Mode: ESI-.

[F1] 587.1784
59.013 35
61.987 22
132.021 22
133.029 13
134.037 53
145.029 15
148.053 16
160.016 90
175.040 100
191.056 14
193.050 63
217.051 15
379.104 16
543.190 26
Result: Ion formula C29H31O13-; adduct and structure open. Estimated probability 0.94. Energy setting: 27.5.
Peaks:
m/z 543.190 C28H31O11- (CO2 lost)
m/z 379.104 C18H19O9-
m/z 217.051 C12H9O4-
m/z 193.050 C10H9O4-
m/z 191.056 C7H11O6-
m/z 175.040 C10H7O3-
m/z 148.053 C9H8O2-•
m/z 145.029 C9H5O2-
m/z 134.037 C8H6O2-•
m/z 133.029 C8H5O2-

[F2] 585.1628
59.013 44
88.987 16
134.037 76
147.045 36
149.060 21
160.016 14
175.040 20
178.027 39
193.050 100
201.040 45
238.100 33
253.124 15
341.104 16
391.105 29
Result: Ion formula C29H29O13-; adduct and structure open. Estimated probability 0.99. Energy setting: 27.5.
Peaks:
m/z 391.105 C19H19O9-
m/z 341.104 C19H17O6-
m/z 253.124 C17H17O2-
m/z 238.100 C16H14O2-•
m/z 201.040 C8H9O6-
m/z 193.050 C10H9O4-
m/z 178.027 C9H6O4-•
m/z 175.040 C10H7O3-
m/z 149.060 C9H9O2-
m/z 147.045 C9H7O2-
m/z 134.037 C8H6O2-•

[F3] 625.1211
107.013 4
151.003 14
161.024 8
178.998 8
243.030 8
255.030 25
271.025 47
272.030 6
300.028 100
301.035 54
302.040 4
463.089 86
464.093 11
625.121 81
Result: [M-H]- of C30H26O15: 3-O-beta-(6''-trans-caffeoyl)-galactopyranosyl quercetin, O=C(C=Cc1ccc(O)c(O)c1)OCC1OC(Oc2c(-c3ccc(O)c(O)c3)oc3cc(O)cc(O)c3c2=O)C(O)C(O)C1O, or an isomer much like it. Class: Flavonoids. Estimated probability 0.92. Energy setting: 27.5.
Peaks:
m/z 625.121 C30H25O15- precursor
m/z 463.089 C21H19O12-
m/z 301.035 C15H9O7-
m/z 300.028 C15H8O7-•
m/z 243.030 C13H7O5-
m/z 161.024 C9H5O3-
Ranked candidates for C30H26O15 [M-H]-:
0.17 3-O-beta-(6''-trans-caffeoyl)-galactopyranosyl quercetin, O=C(C=Cc1ccc(O)c(O)c1)OCC1OC(Oc2c(-c3ccc(O)c(O)c3)oc3cc(O)cc(O)c3c2=O)C(O)C(O)C1O
0.14 O=C(C=Cc1ccc(O)c(O)c1)OC1C(Oc2c(-c3ccc(O)c(O)c3)oc3cc(O)cc(O)c3c2=O)OC(CO)C(O)C1O
0.69 not listed

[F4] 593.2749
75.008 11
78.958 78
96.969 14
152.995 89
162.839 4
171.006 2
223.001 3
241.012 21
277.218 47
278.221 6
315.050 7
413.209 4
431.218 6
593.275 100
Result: Fragments are those of a lysophosphatidylinositol. Mass fits LPI 18:3, C27H47O12P, as [M-H]-. Energy setting: 27.5.
Peaks:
m/z 593.275 C27H46O12P- precursor
m/z 315.050 C9H16O10P-
m/z 277.218 C18H29O2-
m/z 241.012 C6H10O8P-
m/z 152.995 C3H6O5P-

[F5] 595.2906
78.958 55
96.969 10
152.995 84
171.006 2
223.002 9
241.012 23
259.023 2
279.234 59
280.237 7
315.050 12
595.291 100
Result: Fragments are those of a lysophosphatidylinositol. Mass fits LPI 18:2, C27H49O12P, as [M-H]-. Energy setting: 27.5.
Peaks:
m/z 595.291 C27H48O12P- precursor
m/z 315.050 C9H16O10P-
m/z 279.234 C18H31O2-
m/z 241.012 C6H10O8P-
m/z 223.002 C6H8O7P-
m/z 152.995 C3H6O5P-

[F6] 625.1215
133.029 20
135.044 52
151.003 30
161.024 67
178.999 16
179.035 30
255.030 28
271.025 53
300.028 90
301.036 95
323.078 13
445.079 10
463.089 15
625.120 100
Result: [M-H]- of C30H26O15: 3-O-beta-(6''-trans-caffeoyl)-galactopyranosyl quercetin, O=C(C=Cc1ccc(O)c(O)c1)OCC1OC(Oc2c(-c3ccc(O)c(O)c3)oc3cc(O)cc(O)c3c2=O)C(O)C(O)C1O, or an isomer much like it. Class: Flavonoids. Estimated probability 0.90. Energy setting: 27.5.
Peaks:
m/z 625.120 C30H25O15- precursor
m/z 463.089 C21H19O12-
m/z 445.079 C21H17O11-
m/z 323.078 C15H15O8-
m/z 301.036 C15H9O7-
m/z 300.028 C15H8O7-•
m/z 179.035 C9H7O4-
m/z 161.024 C9H5O3-
m/z 135.044 C8H7O2-
Ranked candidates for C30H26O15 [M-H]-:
0.17 3-O-beta-(6''-trans-caffeoyl)-galactopyranosyl quercetin, O=C(C=Cc1ccc(O)c(O)c1)OCC1OC(Oc2c(-c3ccc(O)c(O)c3)oc3cc(O)cc(O)c3c2=O)C(O)C(O)C1O
0.14 O=C(C=Cc1ccc(O)c(O)c1)OC1C(Oc2c(-c3ccc(O)c(O)c3)oc3cc(O)cc(O)c3c2=O)OC(CO)C(O)C1O
0.69 not listed

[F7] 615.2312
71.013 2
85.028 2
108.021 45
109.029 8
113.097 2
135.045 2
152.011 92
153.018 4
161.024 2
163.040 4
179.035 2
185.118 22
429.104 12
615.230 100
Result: Best formula C28H31F3N8O5 as [M-H]-; not identified further. Energy setting: 27.5.
Peaks:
m/z 615.230 C28H30F3N8O5- precursor
m/z 429.104 C18H12F3N8O2-
m/z 109.029 C6H5O2-

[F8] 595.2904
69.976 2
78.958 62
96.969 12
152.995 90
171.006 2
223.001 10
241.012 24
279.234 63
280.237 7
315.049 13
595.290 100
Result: Level 3: LPI 18:2 | C27H49O12P | [M-H]-. Energy setting: 27.5.
Peaks:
m/z 595.290 C27H48O12P- precursor
m/z 315.049 C9H16O10P-
m/z 279.234 C18H31O2-
m/z 241.012 C6H10O8P-
m/z 223.001 C6H8O7P-
m/z 152.995 C3H6O5P-

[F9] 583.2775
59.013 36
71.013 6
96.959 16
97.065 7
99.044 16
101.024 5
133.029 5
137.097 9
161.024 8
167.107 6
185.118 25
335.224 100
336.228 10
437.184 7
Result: C29H43O12-; most likely C29H44O12 as [M-H]-. No structure assigned. Class: Prenol lipids. Estimated probability 0.94. Energy setting: 27.5.
Peaks:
m/z 437.184 C22H29O9-
m/z 335.224 C20H31O4-
m/z 185.118 C10H17O3-
m/z 161.024 C9H5O3-
m/z 137.097 C9H13O-
m/z 133.029 C8H5O2-
m/z 101.024 C4H5O3-

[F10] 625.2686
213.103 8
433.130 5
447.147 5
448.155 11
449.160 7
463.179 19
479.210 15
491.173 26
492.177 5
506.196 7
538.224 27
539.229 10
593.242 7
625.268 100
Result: C35H37N4O7-; most likely C35H38N4O7 as [M-H]-. No structure assigned. Estimated probability 0.94. Energy setting: 27.5.
Peaks:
m/z 625.268 C35H37N4O7- precursor
m/z 593.242 C34H33N4O6- (CH4O lost)
m/z 538.224 C33H32NO6- (C2H5N3O lost)
m/z 506.196 C27H28N3O7-
m/z 491.173 C29H23N4O4-
m/z 479.210 C29H27N4O3-
m/z 449.160 C24H23N3O6-•
m/z 213.103 C13H13N2O-

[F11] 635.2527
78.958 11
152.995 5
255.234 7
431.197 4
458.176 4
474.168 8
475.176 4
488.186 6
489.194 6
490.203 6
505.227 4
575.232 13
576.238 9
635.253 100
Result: Ion formula C36H35N4O7-; adduct and structure open. Class: Tetrapyrroles and derivatives. Estimated probability 0.93. Energy setting: 27.5.
Peaks:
m/z 635.253 C36H35N4O7- precursor
m/z 576.238 C34H32N4O5-•
m/z 575.232 C34H31N4O5- (C2H4O2 lost)
m/z 490.203 C32H28NO4-
m/z 489.194 C30H25N4O3-
m/z 474.168 C26H24N3O6-
m/z 458.176 C31H24NO3-
m/z 431.197 C26H27N2O4-

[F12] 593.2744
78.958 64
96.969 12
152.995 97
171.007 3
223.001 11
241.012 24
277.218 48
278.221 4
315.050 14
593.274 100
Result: Level 3: LPI 18:3 | C27H47O12P | [M-H]-. Energy setting: 27.5.
Peaks:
m/z 593.274 C27H46O12P- precursor
m/z 315.050 C9H16O10P-
m/z 277.218 C18H29O2-
m/z 241.012 C6H10O8P-
m/z 223.001 C6H8O7P-
m/z 152.995 C3H6O5P-

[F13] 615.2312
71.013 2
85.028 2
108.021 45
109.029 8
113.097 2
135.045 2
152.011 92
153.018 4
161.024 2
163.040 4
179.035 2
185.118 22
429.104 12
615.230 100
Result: Level 4: C28H31F3N8O5 | [M-H]-. Energy setting: 27.5.
Peaks:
m/z 615.230 C28H30F3N8O5- precursor
m/z 429.104 C18H12F3N8O2-
m/z 109.029 C6H5O2-

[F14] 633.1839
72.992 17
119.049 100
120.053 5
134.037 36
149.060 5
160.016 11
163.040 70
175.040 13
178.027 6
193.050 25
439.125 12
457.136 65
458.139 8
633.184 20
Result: Ion C30H24F3N8O5-; neutral C30H25F3N8O5, RDBE 21; structure open. Energy setting: 27.5.

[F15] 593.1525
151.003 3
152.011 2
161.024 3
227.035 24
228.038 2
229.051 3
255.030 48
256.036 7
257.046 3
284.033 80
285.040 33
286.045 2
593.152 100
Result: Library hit: kaempferol-3-O-rutinoside; C27H30O15; [M-H]-; CC1OC(OCC2OC(Oc3c(-c4ccc(O)cc4)oc4cc(O)cc(O)c4c3=O)C(O)C(O)C2O)C(O)C(O)C1O. Alternative with the same formula: Kaempferol-3-O-glucosyl(1-2)rhamnoside (CC1OC(Oc2c(-c3ccc(O)cc3)oc3cc(O)cc(O)c3c2=O)C(OC2OC(CO)C(O)C(O)C2O)C(O)C1O). Compound class: Phenylpropanoids and polyketides / Flavonoids. Energy setting: 27.5.
Peaks:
m/z 593.152 C27H29O15- precursor
m/z 285.040 C15H9O6-
m/z 284.033 C15H8O6-•
m/z 257.046 C14H9O5-
m/z 229.051 C13H9O4-
m/z 227.035 C13H7O4-

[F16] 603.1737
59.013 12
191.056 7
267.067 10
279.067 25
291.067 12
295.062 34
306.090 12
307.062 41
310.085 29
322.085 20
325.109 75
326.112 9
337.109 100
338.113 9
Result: C29H31O14-; most likely C29H32O14 as [M-H]-. No structure assigned. Estimated probability 0.93. Energy setting: 27.5.
Peaks:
m/z 337.109 C20H17O5-
m/z 325.109 C19H17O5-
m/z 322.085 C19H14O5-•
m/z 310.085 C18H14O5-•
m/z 307.062 C18H11O5-
m/z 306.090 C19H14O4-•
m/z 295.062 C17H11O5-
m/z 291.067 C18H11O4-
m/z 279.067 C17H11O4-
m/z 267.067 C16H11O4-
m/z 191.056 C7H11O6-

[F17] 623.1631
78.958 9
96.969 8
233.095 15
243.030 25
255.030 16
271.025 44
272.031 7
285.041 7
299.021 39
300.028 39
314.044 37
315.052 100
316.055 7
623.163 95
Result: isorhamnetin-3-O-rutinoside, C28H32O16, [M-H]-, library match (level 2). SMILES Oc1cc(O)cc2oc(-c3ccc(O)c(OC)c3)c(OC3OC(COC4OC(C)C(O)C(O)C4O)C(O)C(O)C3O)c(=O)c12 Alternative with the same formula: COc1cc(-c2oc3cc(O)cc(O)c3c(=O)c2OCC2OC(OC3OC(C)C(O)C(O)C3O)C(O)C(O)C2O)ccc1O. Class: Phenylpropanoids and polyketides > Flavonoids. Energy setting: 27.5.
Peaks:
m/z 623.163 C28H31O16- precursor
m/z 315.052 C16H11O7-
m/z 314.044 C16H10O7-•
m/z 300.028 C15H8O7-•
m/z 285.041 C15H9O6-
m/z 243.030 C13H7O5-

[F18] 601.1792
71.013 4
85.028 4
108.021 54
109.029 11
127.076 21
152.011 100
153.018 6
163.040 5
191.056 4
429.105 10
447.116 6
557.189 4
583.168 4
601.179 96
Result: Level 4: C26H25F3N8O6 | [M-H]-. Energy setting: 27.5.
Peaks:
m/z 601.179 C26H24F3N8O6- precursor
m/z 583.168 C26H22F3N8O5- (H2O lost)
m/z 109.029 C6H5O2-

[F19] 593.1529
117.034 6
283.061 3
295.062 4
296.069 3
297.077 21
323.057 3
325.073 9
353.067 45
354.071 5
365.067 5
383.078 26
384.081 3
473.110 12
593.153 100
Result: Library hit: Vicenin 2; C27H30O15; [M-H]-; O=c1cc(-c2ccc(O)cc2)oc2c(C3OC(CO)C(O)C(O)C3O)c(O)c(C3OC(CO)C(O)C(O)C3O)c(O)c12. Class: Phenylpropanoids and polyketides > Flavonoids. Energy setting: 27.5.
Peaks:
m/z 593.153 C27H29O15- precursor
m/z 473.110 C23H21O11-
m/z 383.078 C20H15O8-
m/z 365.067 C20H13O7-
m/z 353.067 C19H13O7-
m/z 325.073 C18H13O6-
m/z 323.057 C18H11O6-
m/z 297.077 C17H13O5-
m/z 295.062 C17H11O5-
m/z 283.061 C16H11O5-

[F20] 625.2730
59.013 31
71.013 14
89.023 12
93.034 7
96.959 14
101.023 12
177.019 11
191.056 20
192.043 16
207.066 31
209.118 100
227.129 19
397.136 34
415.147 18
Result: C27H45O16-; most likely C27H46O16 as [M-H]-. No structure assigned. Estimated probability 0.93. Energy setting: 27.5.
Peaks:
m/z 415.147 C15H27O13-
m/z 397.136 C15H25O12-
m/z 227.129 C12H19O4-
m/z 209.118 C12H17O3-
m/z 207.066 C11H11O4-
m/z 192.043 C10H8O4-•
m/z 191.056 C7H11O6-
m/z 177.019 C9H5O4-

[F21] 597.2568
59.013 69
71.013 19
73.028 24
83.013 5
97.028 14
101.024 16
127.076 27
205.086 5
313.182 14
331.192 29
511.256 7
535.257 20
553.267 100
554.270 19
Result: Unknown. Energy setting: 27.5.

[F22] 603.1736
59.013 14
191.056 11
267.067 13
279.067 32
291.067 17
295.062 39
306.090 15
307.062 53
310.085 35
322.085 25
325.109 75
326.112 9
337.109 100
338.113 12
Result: C29H31O14-; most likely C29H32O14 as [M-H]-. No structure assigned. Estimated probability 0.92. Energy setting: 27.5.
Peaks:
m/z 337.109 C20H17O5-
m/z 325.109 C19H17O5-
m/z 322.085 C19H14O5-•
m/z 310.085 C18H14O5-•
m/z 307.062 C18H11O5-
m/z 306.090 C19H14O4-•
m/z 295.062 C17H11O5-
m/z 291.067 C18H11O4-
m/z 279.067 C17H11O4-
m/z 267.067 C16H11O4-
m/z 191.056 C7H11O6-

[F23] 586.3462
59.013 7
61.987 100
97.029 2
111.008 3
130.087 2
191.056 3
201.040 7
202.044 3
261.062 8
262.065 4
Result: Unassigned. Energy setting: 27.5.

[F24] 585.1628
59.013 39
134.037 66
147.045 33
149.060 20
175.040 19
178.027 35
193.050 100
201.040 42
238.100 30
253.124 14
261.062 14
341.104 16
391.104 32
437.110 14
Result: Ion formula C29H29O13-; adduct and structure open. Estimated probability 0.99. Energy setting: 27.5.
Peaks:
m/z 437.110 C20H21O11-
m/z 391.104 C19H19O9-
m/z 341.104 C19H17O6-
m/z 261.062 C10H13O8-
m/z 253.124 C17H17O2-
m/z 238.100 C16H14O2-•
m/z 201.040 C8H9O6-
m/z 193.050 C10H9O4-
m/z 178.027 C9H6O4-•
m/z 175.040 C10H7O3-
m/z 149.060 C9H9O2-
m/z 147.045 C9H7O2-
m/z 134.037 C8H6O2-•

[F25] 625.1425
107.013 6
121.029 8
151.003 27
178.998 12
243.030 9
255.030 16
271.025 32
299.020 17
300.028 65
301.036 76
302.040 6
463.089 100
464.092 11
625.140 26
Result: [M-H]- of Quercetin-3,4'-O-di-beta-glucoside (C27H30O17); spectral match. O=c1c(OC2OC(CO)C(O)C(O)C2O)c(-c2ccc(OC3OC(CO)C(O)C(O)C3O)c(O)c2)oc2cc(O)cc(O)c12 A positional isomer or stereoisomer could give the same spectrum. Compound class: Phenylpropanoids and polyketides / Flavonoids. Energy setting: 27.5.
Peaks:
m/z 625.140 C27H29O17- precursor
m/z 463.089 C21H19O12-
m/z 301.036 C15H9O7-
m/z 300.028 C15H8O7-•
m/z 243.030 C13H7O5-

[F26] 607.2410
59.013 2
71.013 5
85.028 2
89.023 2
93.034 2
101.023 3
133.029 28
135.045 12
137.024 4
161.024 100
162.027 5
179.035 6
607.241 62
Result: Unknown. Energy setting: 27.5.

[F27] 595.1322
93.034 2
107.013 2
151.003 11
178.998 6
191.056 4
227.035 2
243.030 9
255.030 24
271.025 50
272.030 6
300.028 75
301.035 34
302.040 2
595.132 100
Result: C26H27O16-; most likely C26H28O16 as [M-H]-. No structure assigned. Class: Flavonoids. Estimated probability 0.98. Energy setting: 27.5.
Peaks:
m/z 595.132 C26H27O16- precursor
m/z 301.035 C15H9O7-
m/z 300.028 C15H8O7-•
m/z 243.030 C13H7O5-
m/z 191.056 C7H11O6-
Ranked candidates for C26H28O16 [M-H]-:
0.20 Quercetin 3-sambubioside, O=c1c(OC2OC(CO)C(O)C(O)C2OC2OCC(O)C(O)C2O)c(-c2ccc(O)c(O)c2)oc2cc(O)cc(O)c12
0.10 O=c1c(OC2OC(CO)C(O)C(O)C2OC2OC(CO)C(O)C2O)c(-c2ccc(O)c(O)c2)oc2cc(O)cc(O)c12
0.04 O=c1c(OC2OC(CO)C(O)C2OC2OC(CO)C(O)C(O)C2O)c(-c2ccc(O)c(O)c2)oc2cc(O)cc(O)c12
0.66 not listed

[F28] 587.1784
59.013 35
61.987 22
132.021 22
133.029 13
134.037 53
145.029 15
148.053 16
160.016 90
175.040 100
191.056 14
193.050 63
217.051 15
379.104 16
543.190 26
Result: Ion formula C29H31O13-; adduct and structure open. Estimated probability 0.94. Energy setting: 27.5.
Peaks:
m/z 543.190 C28H31O11- (CO2 lost)
m/z 379.104 C18H19O9-
m/z 217.051 C12H9O4-
m/z 193.050 C10H9O4-
m/z 191.056 C7H11O6-
m/z 175.040 C10H7O3-
m/z 148.053 C9H8O2-•
m/z 145.029 C9H5O2-
m/z 134.037 C8H6O2-•
m/z 133.029 C8H5O2-

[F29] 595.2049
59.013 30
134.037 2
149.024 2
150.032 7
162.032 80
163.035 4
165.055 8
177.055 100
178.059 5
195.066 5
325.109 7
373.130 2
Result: C28H35O14-; most likely C26H32O12 as [M+CH3COO]-. No structure assigned. Estimated probability 0.95. Energy setting: 27.5.
Peaks:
m/z 325.109 C19H17O5-
m/z 195.066 C10H11O4-
m/z 177.055 C10H9O3-
m/z 165.055 C9H9O3-
m/z 162.032 C9H6O3-•
Ranked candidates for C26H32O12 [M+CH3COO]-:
0.13 COc1cc(C=CC=O)ccc1OC(CO)C(O)c1ccc(OC2OC(CO)C(O)C(O)C2O)c(OC)c1 (in silico)
0.87 not listed

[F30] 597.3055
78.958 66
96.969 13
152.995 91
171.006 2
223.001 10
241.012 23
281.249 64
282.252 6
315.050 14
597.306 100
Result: LPI 18:1, C27H51O12P, [M-H]-; lysophosphatidylinositol by its class-specific fragments. Energy setting: 27.5.
Peaks:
m/z 597.306 C27H50O12P- precursor
m/z 315.050 C9H16O10P-
m/z 281.249 C18H33O2-
m/z 241.012 C6H10O8P-
m/z 223.001 C6H8O7P-
m/z 152.995 C3H6O5P-

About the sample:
Source given for the study: Solidago canadensis
Acquired on: Q Exactive
Dataset: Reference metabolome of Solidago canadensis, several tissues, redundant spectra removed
